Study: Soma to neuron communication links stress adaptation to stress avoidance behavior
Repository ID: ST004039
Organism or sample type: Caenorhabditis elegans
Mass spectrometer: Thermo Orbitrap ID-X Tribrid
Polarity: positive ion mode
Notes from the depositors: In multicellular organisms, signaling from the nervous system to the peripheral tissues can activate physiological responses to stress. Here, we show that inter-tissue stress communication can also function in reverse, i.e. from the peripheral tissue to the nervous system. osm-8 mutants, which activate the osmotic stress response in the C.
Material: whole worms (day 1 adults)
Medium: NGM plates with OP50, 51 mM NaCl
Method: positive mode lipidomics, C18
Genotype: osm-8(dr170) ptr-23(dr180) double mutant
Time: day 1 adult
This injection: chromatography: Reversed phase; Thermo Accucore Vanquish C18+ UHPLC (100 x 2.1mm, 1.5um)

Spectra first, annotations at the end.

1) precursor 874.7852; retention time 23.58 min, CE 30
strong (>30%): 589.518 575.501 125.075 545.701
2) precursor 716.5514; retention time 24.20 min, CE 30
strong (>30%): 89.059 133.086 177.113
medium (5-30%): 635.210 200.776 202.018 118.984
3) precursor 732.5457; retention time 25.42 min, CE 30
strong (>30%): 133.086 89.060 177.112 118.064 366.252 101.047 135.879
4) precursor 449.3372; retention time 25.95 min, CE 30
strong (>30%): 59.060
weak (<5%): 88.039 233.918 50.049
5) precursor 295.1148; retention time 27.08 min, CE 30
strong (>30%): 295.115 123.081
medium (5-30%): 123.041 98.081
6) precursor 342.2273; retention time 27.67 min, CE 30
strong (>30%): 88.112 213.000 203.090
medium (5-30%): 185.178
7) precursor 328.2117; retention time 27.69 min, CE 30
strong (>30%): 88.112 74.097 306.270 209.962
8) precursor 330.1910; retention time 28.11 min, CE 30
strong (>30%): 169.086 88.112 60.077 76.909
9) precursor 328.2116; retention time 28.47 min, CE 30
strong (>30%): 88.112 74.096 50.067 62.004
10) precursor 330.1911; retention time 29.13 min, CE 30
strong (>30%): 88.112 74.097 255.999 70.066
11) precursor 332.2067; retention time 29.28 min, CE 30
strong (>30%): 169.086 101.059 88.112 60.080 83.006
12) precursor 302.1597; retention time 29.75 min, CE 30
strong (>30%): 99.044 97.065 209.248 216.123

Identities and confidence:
1 (874.7852): Ion C55H104NO6+, likely [M+NH4]+ of C55H100O6; structure open. Class: Glycerolipids.
Fragment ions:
  589.518 C38H69O4+
  575.501 C37H67O4+
2 (716.5514): Ion formula C36H78NO12+; adduct and structure open. Class: Organooxygen compounds.
Fragment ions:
  202.018 C3H8NO9+
  177.113 C8H17O4+
  133.086 C6H13O3+
  89.059 C4H9O2+
3 (732.5457): Ion formula C36H78NO13+; adduct and structure open. Class: Organooxygen compounds.
Fragment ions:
  177.112 C8H17O4+
  133.086 C6H13O3+
  89.060 C4H9O2+
4 (449.3372): Ion formula C26H45N2O4+; adduct and structure open.
Fragment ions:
  88.039 C3H6NO2+
  59.060 C2H7N2+
5 (295.1148): Ion formula C13H20NaO6+; adduct and structure open. This ion alone may not settle the call.
Fragment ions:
  295.115 C13H20NaO6+ precursor
  123.081 C8H11O+
  123.041 C5H8NaO2+
6 (342.2273): Ion formula C18H32NO5+; adduct and structure open. This ion alone may not settle the call.
Fragment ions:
  203.090 C9H15O5+
  88.112 C5H14N+
7 (328.2117): Ion formula C17H30NO5+; adduct and structure open.
Fragment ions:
  88.112 C5H14N+
  74.097 C4H12N+
8 (330.1910): Ion formula C16H28NO6+; adduct and structure open.
Fragment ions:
  169.086 C9H13O3+
  88.112 C5H14N+
9 (328.2116): Ion formula C17H30NO5+; adduct and structure open.
Fragment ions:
  88.112 C5H14N+
  74.096 C4H12N+
10 (330.1911): Ion formula C16H28NO6+; adduct and structure open.
Fragment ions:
  88.112 C5H14N+
  74.097 C4H12N+
  70.066 C4H8N+
11 (332.2067): Ion formula C16H30NO6+; adduct and structure open.
Fragment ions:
  169.086 C9H13O3+
  101.059 C5H9O2+
  88.112 C5H14N+
  60.080 C3H10N+
12 (302.1597): Ion formula C14H24NO6+; adduct and structure open.
Fragment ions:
  216.123 C10H18NO4+ (loss of C4H6O2)
  99.044 C5H7O2+
  97.065 C6H9O+
